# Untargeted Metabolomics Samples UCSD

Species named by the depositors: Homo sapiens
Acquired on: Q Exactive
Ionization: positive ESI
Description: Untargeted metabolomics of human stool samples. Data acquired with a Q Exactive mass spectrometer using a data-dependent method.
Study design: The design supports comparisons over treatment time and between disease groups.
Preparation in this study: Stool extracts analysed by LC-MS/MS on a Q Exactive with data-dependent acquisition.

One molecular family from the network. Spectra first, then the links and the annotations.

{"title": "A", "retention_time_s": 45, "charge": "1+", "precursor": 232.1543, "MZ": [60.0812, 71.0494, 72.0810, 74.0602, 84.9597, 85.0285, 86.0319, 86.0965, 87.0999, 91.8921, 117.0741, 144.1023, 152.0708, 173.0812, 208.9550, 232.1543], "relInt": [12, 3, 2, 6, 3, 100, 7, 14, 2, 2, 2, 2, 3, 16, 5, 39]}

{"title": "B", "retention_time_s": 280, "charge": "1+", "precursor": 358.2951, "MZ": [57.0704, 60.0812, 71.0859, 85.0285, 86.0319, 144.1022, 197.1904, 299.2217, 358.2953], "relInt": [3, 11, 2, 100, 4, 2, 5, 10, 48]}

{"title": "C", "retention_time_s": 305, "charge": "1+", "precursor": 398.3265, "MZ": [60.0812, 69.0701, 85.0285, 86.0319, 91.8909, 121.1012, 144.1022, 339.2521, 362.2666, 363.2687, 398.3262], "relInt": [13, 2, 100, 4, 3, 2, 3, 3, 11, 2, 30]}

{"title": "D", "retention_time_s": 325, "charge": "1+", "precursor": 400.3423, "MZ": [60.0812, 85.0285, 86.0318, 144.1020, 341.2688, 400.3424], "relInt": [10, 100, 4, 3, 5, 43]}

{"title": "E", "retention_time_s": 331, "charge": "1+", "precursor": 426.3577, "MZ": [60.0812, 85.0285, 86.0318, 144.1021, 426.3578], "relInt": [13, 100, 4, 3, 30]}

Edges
D = B +C3H6 (42.0472)
E = B +C5H8 (68.0625)
C = B +C3H4 (40.0314)
B = A +C9H18 (126.1409)

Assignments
B: Fragments are those of a acylcarnitine. Mass fits CAR 13:0, C20H39NO4, as [M+H]+.
D: Peaks explained: 85.0285 C4H5O2+, 60.0812 C3H10N+. Ion formula C23H46NO4+; adduct and structure open.
E: Ion formula C25H48NO4+; adduct and structure open. Class: Fatty Acyls.
C: Level 3: CAR 16:1 | C23H43NO4 | [M+H]+. The chain is known only by its carbons and double bonds.
A: CAR 4:0, C11H21NO4, [M+H]+; acylcarnitine by its class-specific fragments. The spectrum gives chain length, not branching or attachment site.
